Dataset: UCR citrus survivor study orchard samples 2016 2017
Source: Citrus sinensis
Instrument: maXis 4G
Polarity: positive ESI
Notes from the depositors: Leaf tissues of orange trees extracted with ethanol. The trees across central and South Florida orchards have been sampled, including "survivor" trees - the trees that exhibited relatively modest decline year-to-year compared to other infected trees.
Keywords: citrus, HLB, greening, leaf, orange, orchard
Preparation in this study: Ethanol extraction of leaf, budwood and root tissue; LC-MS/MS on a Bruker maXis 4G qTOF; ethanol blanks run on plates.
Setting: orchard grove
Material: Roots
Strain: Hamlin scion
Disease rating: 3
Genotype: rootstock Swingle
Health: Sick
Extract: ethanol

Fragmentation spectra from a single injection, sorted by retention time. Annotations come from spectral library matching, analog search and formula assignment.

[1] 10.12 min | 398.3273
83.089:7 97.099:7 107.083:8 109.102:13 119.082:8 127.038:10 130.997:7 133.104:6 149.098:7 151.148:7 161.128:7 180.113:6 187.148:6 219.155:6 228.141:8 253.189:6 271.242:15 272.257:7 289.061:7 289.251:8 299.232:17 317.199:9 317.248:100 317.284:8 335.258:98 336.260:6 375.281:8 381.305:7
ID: Composition C23H44NO4+; not identified further.
Peaks: 109.102 C8H13+; 127.038 C6H7O3+; 151.148 C11H19+; 187.148 C14H19+; 271.242 C20H31+; 272.257 C16H34NO2+; 289.251 C20H33O+; 317.248 C21H33O2+ (C2H11NO2 lost); 317.284 C22H37O+ (CH7NO3 lost); 335.258 C21H35O3+ (C2H9NO lost)

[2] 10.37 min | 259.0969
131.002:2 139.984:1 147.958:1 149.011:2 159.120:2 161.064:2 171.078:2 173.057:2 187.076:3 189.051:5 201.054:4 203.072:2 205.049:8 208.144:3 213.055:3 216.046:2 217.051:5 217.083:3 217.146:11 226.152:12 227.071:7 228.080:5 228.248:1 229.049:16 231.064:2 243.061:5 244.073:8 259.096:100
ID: Composition C15H15O4+; not identified further.
Peaks: 187.076 C12H11O2+ (C3H4O2 lost); 201.054 C12H9O3+ (C3H6O lost); 203.072 C12H11O3+ (C3H4O lost); 205.049 C11H9O4+ (C4H6 lost); 213.055 C13H9O3+ (C2H6O lost); 217.051 C12H9O4+ (C3H6 lost); 227.071 C14H11O3+ (CH4O lost); 229.049 C13H9O4+ (C2H6 lost); 231.064 C13H11O4+ (C2H4 lost); 259.096 C15H15O4+ (precursor)
Ranked candidates for C15H14O4 [M+H]+: 4-methoxy-8,8-dimethylpyrano[2,3-f]chromen-2-one, COc1cc(=O)oc2c3c(ccc12)OC(C)(C)C=C3 (0.10); 5-Methoxyseselin, COc1cc2c(c3oc(=O)ccc13)C=CC(C)(C)O2 (0.06); Xanthoxyletin, COc1c2c(cc3oc(=O)ccc13)OC(C)(C)C=C2 (0.05); Alloxanthoxyletin, COc1cc2oc(=O)ccc2c2c1C=CC(C)(C)O2 (0.03); other (0.76)

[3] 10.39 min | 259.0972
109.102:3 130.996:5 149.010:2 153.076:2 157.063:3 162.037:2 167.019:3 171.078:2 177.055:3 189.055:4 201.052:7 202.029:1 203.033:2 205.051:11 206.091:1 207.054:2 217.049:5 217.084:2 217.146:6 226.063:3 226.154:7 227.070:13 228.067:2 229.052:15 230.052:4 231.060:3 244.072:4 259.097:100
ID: Composition C15H15O4+; not identified further.
Peaks: 177.055 C10H9O3+ (C5H6O lost); 189.055 C11H9O3+ (C4H6O lost); 203.033 C11H7O4+ (C4H8 lost); 205.051 C11H9O4+ (C4H6 lost); 217.049 C12H9O4+ (C3H6 lost); 227.070 C14H11O3+ (CH4O lost); 229.052 C13H9O4+ (C2H6 lost); 259.097 C15H15O4+ (precursor)

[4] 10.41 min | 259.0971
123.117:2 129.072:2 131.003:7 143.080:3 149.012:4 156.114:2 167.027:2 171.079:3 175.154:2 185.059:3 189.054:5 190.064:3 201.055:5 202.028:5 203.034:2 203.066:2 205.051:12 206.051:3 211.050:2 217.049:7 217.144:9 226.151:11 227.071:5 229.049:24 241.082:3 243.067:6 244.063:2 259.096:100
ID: Composition C15H15O4+; not identified further.
Peaks: 185.059 C12H9O2+ (C3H6O2 lost); 189.054 C11H9O3+ (C4H6O lost); 201.055 C12H9O3+ (C3H6O lost); 203.034 C11H7O4+ (C4H8 lost); 205.051 C11H9O4+ (C4H6 lost); 217.049 C12H9O4+ (C3H6 lost); 227.071 C14H11O3+ (CH4O lost); 229.049 C13H9O4+ (C2H6 lost); 243.067 C14H11O4+ (CH4 lost); 259.096 C15H15O4+ (precursor)
Ranked candidates for C15H14O4 [M+H]+: 5-Methoxyseselin, COc1cc2c(c3oc(=O)ccc13)C=CC(C)(C)O2 (0.10); Alloxanthoxyletin, COc1cc2oc(=O)ccc2c2c1C=CC(C)(C)O2 (0.06); 4-methoxy-8,8-dimethylpyrano[2,3-f]chromen-2-one, COc1cc(=O)oc2c3c(ccc12)OC(C)(C)C=C3 (0.04); 5-methoxy-2,2-dimethylpyrano[3,2-h]chromen-9-one, COc1cc2ccc(=O)oc2c2c1C=CC(C)(C)O2 (0.04); other (0.76)

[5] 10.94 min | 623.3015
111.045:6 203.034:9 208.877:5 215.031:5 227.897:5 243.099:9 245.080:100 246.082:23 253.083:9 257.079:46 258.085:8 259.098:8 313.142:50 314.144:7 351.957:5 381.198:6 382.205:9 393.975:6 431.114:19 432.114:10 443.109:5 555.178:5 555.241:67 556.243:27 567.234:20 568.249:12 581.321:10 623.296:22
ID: C39H43O7+; most likely C39H42O7 as [M+H]+. No structure assigned.
Peaks: 111.045 C6H7O2+; 203.034 C11H7O4+; 245.080 C14H13O4+; 257.079 C15H13O4+; 259.098 C15H15O4+; 313.142 C19H21O4+; 431.114 C25H19O7+; 443.109 C26H19O7+; 555.241 C34H35O7+ (C5H8 lost); 567.234 C35H35O7+ (C4H8 lost); 623.296 C39H43O7+ (precursor)

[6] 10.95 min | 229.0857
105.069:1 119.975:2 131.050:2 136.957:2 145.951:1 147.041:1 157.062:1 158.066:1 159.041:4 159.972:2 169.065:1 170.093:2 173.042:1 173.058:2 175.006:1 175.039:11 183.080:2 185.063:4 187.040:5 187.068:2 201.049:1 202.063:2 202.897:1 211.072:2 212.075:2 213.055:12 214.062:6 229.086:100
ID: Composition C14H13O3+; not identified further.
Peaks: 105.069 C8H9+; 131.050 C9H7O+ (C5H6O2 lost); 169.065 C12H9O+ (C2H4O2 lost); 175.039 C10H7O3+ (C4H6 lost); 183.080 C13H11O+ (CH2O2 lost); 187.040 C11H7O3+ (C3H6 lost); 213.055 C13H9O3+ (CH4 lost); 229.086 C14H13O3+ (precursor)

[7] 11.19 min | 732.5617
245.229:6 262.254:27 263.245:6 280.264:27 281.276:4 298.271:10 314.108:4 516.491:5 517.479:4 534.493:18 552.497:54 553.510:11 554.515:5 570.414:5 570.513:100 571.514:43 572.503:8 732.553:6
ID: C40H78NO10+; most likely C40H77NO10 as [M+H]+. No structure assigned. Likely class: Sphingolipids.
Peaks: 262.254 C18H32N+; 280.264 C18H34NO+; 314.108 C10H20NO10+; 517.479 C31H65O5+; 534.493 C34H64NO3+; 552.497 C34H66NO4+; 570.513 C34H68NO5+; 572.503 C37H66NO3+

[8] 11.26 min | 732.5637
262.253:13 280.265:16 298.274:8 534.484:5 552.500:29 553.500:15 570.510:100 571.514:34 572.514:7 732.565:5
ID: C40H78NO10+; most likely C40H77NO10 as [M+H]+. No structure assigned. Likely class: Sphingolipids.
Peaks: 262.253 C18H32N+; 280.265 C18H34NO+; 298.274 C18H36NO2+; 534.484 C34H64NO3+; 552.500 C34H66NO4+; 553.500 C38H65O2+; 570.510 C34H68NO5+; 732.565 C40H78NO10+ (precursor)

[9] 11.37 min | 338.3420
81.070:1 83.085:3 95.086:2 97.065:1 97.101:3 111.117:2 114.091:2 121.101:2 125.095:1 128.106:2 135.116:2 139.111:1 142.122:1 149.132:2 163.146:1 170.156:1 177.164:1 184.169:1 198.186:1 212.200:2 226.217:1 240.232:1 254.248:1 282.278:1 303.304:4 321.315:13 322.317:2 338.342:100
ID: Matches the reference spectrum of FA 22:1 amide: C22H43NO, ion [M+H]+. The chain is known only by its carbons and double bonds. Class: fatty acid amide.
Peaks: 81.070 C6H9+; 83.085 C6H11+; 95.086 C7H11+; 97.065 C6H9O+; 97.101 C7H13+; 111.117 C8H15+; 114.091 C6H12NO+; 121.101 C9H13+; 125.095 C8H13O+; 128.106 C7H14NO+; 135.116 C10H15+; 139.111 C9H15O+; 142.122 C8H16NO+; 149.132 C11H17+; 177.164 C13H21+; 184.169 C11H22NO+; 198.186 C12H24NO+; 212.200 C13H26NO+; 226.217 C14H28NO+; 240.232 C15H30NO+ (C7H14 lost); 254.248 C16H32NO+ (C6H12 lost); 282.278 C18H36NO+ (C4H8 lost); 303.304 C22H39+ (H2O + NH3 lost); 321.315 C22H41O+ (NH3 lost); 338.342 C22H44NO+ (precursor)

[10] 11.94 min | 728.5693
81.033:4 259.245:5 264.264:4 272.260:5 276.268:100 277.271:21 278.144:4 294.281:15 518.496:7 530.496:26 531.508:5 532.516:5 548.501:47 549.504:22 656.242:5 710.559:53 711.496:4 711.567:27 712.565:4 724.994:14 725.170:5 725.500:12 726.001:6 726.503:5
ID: [M+H]+ of HexCer 35:2;O3, C41H77NO9.
Peaks: 81.033 C5H5O+; 272.260 C16H34NO2+; 276.268 C19H34N+; 294.281 C19H36NO+; 518.496 C34H64NO2+; 530.496 C35H64NO2+; 548.501 C35H66NO3+; 710.559 C41H76NO8+ (H2O lost)

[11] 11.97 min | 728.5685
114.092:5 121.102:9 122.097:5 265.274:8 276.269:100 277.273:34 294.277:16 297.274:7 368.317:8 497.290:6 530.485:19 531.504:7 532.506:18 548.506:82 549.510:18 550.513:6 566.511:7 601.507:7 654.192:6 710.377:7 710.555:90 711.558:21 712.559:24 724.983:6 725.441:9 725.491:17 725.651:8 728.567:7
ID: [M+H]+ of HexCer 35:2;O3, C41H77NO9.
Peaks: 114.092 C6H12NO+; 121.102 C9H13+; 122.097 C8H12N+; 276.269 C19H34N+; 294.277 C19H36NO+; 368.317 C22H42NO3+; 532.506 C35H66NO2+; 548.506 C35H66NO3+; 566.511 C35H68NO4+; 601.507 C35H69O7+; 710.555 C41H76NO8+ (H2O lost); 728.567 C41H78NO9+ (precursor)

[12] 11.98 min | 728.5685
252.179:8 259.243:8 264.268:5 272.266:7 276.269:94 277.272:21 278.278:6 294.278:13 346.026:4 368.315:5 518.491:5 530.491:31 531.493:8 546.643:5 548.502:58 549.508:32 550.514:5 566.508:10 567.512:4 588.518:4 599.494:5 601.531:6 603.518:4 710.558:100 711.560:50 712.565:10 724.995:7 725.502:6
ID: [M+H]+ of HexCer 35:2;O3, C41H77NO9.
Peaks: 252.179 C11H26NO5+; 259.243 C19H31+; 264.268 C18H34N+; 276.269 C19H34N+; 294.278 C19H36NO+; 368.315 C22H42NO3+; 518.491 C34H64NO2+; 530.491 C35H64NO2+; 548.502 C35H66NO3+; 549.508 C39H65O+; 588.518 C34H70NO6+; 603.518 C35H71O7+; 710.558 C41H76NO8+ (H2O lost)

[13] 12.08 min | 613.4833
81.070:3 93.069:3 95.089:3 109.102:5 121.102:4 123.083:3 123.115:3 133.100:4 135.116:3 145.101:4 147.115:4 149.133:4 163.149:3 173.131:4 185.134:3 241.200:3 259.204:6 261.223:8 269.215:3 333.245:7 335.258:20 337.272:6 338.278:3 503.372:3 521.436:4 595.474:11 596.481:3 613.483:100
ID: Composition C39H65O5+; not identified further. Likely class: Glycerolipids.
Peaks: 81.070 C6H9+; 93.069 C7H9+; 109.102 C8H13+; 121.102 C9H13+; 133.100 C10H13+; 135.116 C10H15+; 145.101 C11H13+; 149.133 C11H17+; 163.149 C12H19+; 173.131 C13H17+; 185.134 C14H17+; 259.204 C18H27O+; 261.223 C18H29O+; 333.245 C21H33O3+; 335.258 C21H35O3+; 337.272 C21H37O3+; 503.372 C31H51O5+; 521.436 C36H57O2+ (C3H8O3 lost); 595.474 C39H63O4+ (H2O lost); 613.483 C39H65O5+ (precursor)

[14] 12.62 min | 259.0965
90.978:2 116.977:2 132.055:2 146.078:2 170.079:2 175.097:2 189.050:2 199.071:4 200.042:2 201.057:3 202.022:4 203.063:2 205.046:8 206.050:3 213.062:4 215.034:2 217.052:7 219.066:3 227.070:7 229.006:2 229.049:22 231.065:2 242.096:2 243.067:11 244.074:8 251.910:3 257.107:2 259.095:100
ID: Composition C15H15O4+; not identified further. Likely class: Coumarins and derivatives.
Peaks: 215.034 C12H7O4+ (C3H8 lost); 219.066 C12H11O4+ (C3H4 lost); 227.070 C14H11O3+ (CH4O lost); 229.049 C13H9O4+ (C2H6 lost); 231.065 C13H11O4+ (C2H4 lost); 243.067 C14H11O4+ (CH4 lost); 259.095 C15H15O4+ (precursor)
Ranked candidates for C15H14O4 [M+H]+: Xanthoxyletin, COc1c2c(cc3oc(=O)ccc13)OC(C)(C)C=C2 (0.07); Alloxanthoxyletin, COc1cc2oc(=O)ccc2c2c1C=CC(C)(C)O2 (0.06); Luvangetin, COc1c2c(cc3ccc(=O)oc13)C=CC(C)(C)O2 (0.06); other (0.81)

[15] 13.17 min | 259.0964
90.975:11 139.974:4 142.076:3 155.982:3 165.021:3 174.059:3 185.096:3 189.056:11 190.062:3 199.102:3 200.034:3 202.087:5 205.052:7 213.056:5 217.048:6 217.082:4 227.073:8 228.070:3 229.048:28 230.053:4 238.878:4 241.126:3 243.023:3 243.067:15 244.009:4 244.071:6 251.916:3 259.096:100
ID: Composition C15H15O4+; not identified further.
Peaks: 185.096 C13H13O+ (C2H2O3 lost); 189.056 C11H9O3+ (C4H6O lost); 213.056 C13H9O3+ (C2H6O lost); 217.048 C12H9O4+ (C3H6 lost); 229.048 C13H9O4+ (C2H6 lost); 243.067 C14H11O4+ (CH4 lost); 259.096 C15H15O4+ (precursor)
Ranked candidates for C15H14O4 [M+H]+: 5-Methoxyseselin, COc1cc2c(c3oc(=O)ccc13)C=CC(C)(C)O2 (0.10); 4-methoxy-8,8-dimethylpyrano[2,3-f]chromen-2-one, COc1cc(=O)oc2c3c(ccc12)OC(C)(C)C=C3 (0.08); Xanthoxyletin, COc1c2c(cc3oc(=O)ccc13)OC(C)(C)C=C2 (0.05); other (0.77)

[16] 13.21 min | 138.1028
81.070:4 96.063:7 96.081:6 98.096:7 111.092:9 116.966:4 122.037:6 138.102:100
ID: C7H12N3+; most likely C7H11N3 as [M+H]+. No structure assigned.
Peaks: 81.070 C6H9+ (CH3N3 lost); 96.081 C6H10N+ (CH2N2 lost); 98.096 C6H12N+ (CN2 lost); 111.092 C6H11N2+ (HCN lost); 138.102 C7H12N3+ (precursor)
Ranked candidates for C7H11N3 [M+H]+: 5-ethyl-5-methyl-1,2,4-triazepine, CCC1(C)C=CN=NC=N1 (0.19); 2,4,6-triaminotoluene, Cc1c(N)cc(N)cc1N (0.09); 6,7-diazabicyclo[3.2.2]non-6-en-3-imine, N=C1CC2CCC(C1)N=N2 (0.03); other (0.69)
